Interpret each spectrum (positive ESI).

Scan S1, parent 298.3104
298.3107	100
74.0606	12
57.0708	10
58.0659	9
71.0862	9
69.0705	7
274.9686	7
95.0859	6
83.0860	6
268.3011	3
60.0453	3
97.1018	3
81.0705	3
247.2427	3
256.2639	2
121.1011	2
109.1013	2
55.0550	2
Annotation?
Composition C19H40NO+; not identified further. RT = 9.0 min.
Peak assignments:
  55.0550: C4H7+
  57.0708: C4H9+
  58.0659: C3H8N+
  60.0453: C2H6NO+
  69.0705: C5H9+
  71.0862: C5H11+
  74.0606: C3H8NO+
  81.0705: C6H9+
  83.0860: C6H11+
  95.0859: C7H11+
  97.1018: C7H13+
  109.1013: C8H13+
  121.1011: C9H13+
  256.2639: C16H34NO+ (C3H6 lost)
  268.3011: C18H38N+ (CH2O lost)
  298.3107: C19H40NO+ precursor

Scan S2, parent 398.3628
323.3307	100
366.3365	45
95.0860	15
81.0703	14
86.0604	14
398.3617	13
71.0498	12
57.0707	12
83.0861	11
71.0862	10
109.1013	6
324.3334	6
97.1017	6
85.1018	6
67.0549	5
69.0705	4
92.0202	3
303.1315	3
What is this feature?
C24H48NO3+; most likely C24H47NO3 as [M+H]+. No structure assigned. RT = 9.0 min.
Peak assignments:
  57.0707: C4H9+
  67.0549: C5H7+
  69.0705: C5H9+
  71.0498: C4H7O+
  71.0862: C5H11+
  81.0703: C6H9+
  83.0861: C6H11+
  85.1018: C6H13+
  86.0604: C4H8NO+
  95.0860: C7H11+
  97.1017: C7H13+
  109.1013: C8H13+
  323.3307: C22H43O+ (C2H5NO2 lost)
  366.3365: C23H44NO2+ (CH4O lost)
  398.3617: C24H48NO3+ precursor

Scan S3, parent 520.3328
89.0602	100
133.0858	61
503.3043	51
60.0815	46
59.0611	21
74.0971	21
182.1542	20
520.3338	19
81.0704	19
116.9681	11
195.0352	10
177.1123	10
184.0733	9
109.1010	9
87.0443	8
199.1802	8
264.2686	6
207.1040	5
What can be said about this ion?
Composition C22H50NO12+; not identified further. RT = 9.0 min.
Peak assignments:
  81.0704: C6H9+
  87.0443: C4H7O2+
  89.0602: C4H9O2+
  109.1010: C8H13+
  133.0858: C6H13O3+
  177.1123: C8H17O4+
  182.1542: C11H20NO+
  264.2686: C18H34N+
  520.3338: C22H50NO12+ precursor

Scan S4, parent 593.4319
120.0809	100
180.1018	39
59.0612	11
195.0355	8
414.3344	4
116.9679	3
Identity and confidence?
C37H57N2O4+; most likely C37H56N2O4 as [M+H]+. No structure assigned. RT = 9.1 min.
Ranked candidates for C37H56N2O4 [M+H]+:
  CCCCCCCCCCCCCCCCCC(=O)NC(Cc1ccccc1)C(=O)NC(Cc1ccccc1)C(=O)OC (in silico) 15%
  not listed 85%
Peak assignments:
  59.0612: C2H7N2+
  120.0809: C8H10N+
  180.1018: C10H14NO2+

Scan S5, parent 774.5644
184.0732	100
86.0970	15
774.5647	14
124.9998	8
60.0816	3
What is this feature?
Composition C42H81NO9P+; not identified further. RT = 9.2 min.
Peak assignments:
  86.0970: C5H12N+
  124.9998: C2H6O4P+
  184.0732: C5H15NO4P+
  774.5647: C42H81NO9P+ precursor

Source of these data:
Source: Homo sapiens
MS platform: Q-Exactive MS
Study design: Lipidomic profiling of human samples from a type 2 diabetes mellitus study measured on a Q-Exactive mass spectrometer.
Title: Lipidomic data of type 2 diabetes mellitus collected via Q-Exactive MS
Tags: metabolomics
MassIVE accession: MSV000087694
